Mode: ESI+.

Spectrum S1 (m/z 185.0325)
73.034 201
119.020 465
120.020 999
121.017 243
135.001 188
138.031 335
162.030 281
Unknown. CE 27.5.

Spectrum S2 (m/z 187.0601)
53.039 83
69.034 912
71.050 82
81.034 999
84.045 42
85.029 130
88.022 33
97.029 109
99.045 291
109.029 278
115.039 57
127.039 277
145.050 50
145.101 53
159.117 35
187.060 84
Ion formula C8H11O5+; adduct and structure open. Confidence 1.00. CE 27.5.
Candidates for C8H12O6 [M+H-H2O]+, with the chance of each: CC(=O)OC1C(O)C2COC(O2)C1O: 0.24; CC(=O)OC1C2OCC(O2)C(O)C1O: 0.23; other: 0.53

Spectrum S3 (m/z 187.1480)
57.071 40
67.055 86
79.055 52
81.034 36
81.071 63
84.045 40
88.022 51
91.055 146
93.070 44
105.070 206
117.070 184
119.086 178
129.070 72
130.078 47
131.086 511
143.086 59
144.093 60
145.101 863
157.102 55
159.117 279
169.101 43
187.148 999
Ion formula C14H19+; adduct and structure open. Confidence 1.00. CE 27.5.

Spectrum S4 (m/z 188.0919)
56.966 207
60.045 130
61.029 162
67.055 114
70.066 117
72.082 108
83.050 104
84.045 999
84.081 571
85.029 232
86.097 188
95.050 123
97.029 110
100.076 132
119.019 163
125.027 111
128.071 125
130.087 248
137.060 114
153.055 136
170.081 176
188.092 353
Ion formula C8H14NO4+; adduct and structure open. Confidence 1.00. CE 27.5.

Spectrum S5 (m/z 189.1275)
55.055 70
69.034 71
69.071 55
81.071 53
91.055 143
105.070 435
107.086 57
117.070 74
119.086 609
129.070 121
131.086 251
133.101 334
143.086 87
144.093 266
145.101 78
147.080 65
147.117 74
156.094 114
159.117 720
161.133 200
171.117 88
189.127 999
Ion formula C13H17O+; adduct and structure open. Confidence 1.00. CE 27.5.

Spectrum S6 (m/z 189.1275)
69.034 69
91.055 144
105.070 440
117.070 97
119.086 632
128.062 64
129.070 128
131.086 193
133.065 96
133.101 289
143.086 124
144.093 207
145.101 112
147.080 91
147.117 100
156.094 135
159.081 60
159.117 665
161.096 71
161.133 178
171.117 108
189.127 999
Ion formula C13H17O+; adduct and structure open. Confidence 1.00. CE 27.5.

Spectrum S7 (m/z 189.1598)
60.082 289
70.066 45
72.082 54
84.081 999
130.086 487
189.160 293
Ion formula C9H21N2O2+; adduct and structure open. Class: Carboxylic acids and derivatives. Confidence 1.00. CE 27.5.

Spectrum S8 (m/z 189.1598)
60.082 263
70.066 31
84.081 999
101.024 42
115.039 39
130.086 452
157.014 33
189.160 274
Ion formula C9H21N2O2+; adduct and structure open. Confidence 1.00. CE 27.5.

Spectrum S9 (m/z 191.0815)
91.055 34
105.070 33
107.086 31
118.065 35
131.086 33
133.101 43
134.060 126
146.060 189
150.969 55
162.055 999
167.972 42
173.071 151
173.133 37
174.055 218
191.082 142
Ion formula C10H11N2O2+; adduct and structure open. Confidence 1.00. CE 27.5.

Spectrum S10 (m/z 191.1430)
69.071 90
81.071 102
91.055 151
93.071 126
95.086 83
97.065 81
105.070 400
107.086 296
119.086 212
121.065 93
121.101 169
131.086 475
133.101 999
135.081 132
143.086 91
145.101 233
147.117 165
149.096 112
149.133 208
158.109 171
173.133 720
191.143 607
Ion formula C13H19O+; adduct and structure open. Confidence 1.00. CE 27.5.
Candidates for C13H18O [M+H]+, with the chance of each: 4-(2,6,6-trimethylcyclohex-2-en-1-ylidene)but-3-en-2-one, CC(=O)C=C=C1C(C)=CCCC1(C)C: 0.25; 4-(6,6-dimethyl-2-bicyclo[3.1.1]hept-2-enyl)but-3-en-2-one, CC(=O)C=CC1=CCC2CC1C2(C)C: 0.07; 6,10-dimethylundeca-3,5,7,9-tetraen-2-one, CC(=O)C=CC=C(C)C=CC=C(C)C: 0.04; CC(=O)C=CC1=C(C)CC2C1C2(C)C: 0.04; other: 0.60

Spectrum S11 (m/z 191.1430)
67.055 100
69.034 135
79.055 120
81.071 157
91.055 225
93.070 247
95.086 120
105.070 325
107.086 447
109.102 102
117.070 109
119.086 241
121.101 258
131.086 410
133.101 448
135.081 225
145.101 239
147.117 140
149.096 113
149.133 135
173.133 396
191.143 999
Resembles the [M+H-H2O]+ spectrum of 1-methyl-4-(6-methylhept-5-en-2-yl)-2,3-dioxabicyclo[2.2.2]oct-5-ene (CC(C)=CCCC(C)C12C=CC(C)(CC1)OO2, m/z 219.1743); the precursor differs by -C2H4. Ion formula C13H19O+. The formula is firmer than the structure. CE 27.5.

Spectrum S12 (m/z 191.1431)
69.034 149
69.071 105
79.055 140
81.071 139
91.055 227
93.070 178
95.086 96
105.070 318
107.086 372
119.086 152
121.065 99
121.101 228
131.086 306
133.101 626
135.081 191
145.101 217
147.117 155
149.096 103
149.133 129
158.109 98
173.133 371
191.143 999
Ion formula C13H19O+; adduct and structure open. Confidence 1.00. CE 27.5.

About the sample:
Organism listed for the study: Musa balbisiana
Acquired on: Q Exactive
Dataset: Reference metabolome of Musa balbisiana, several tissues, redundant spectra removed
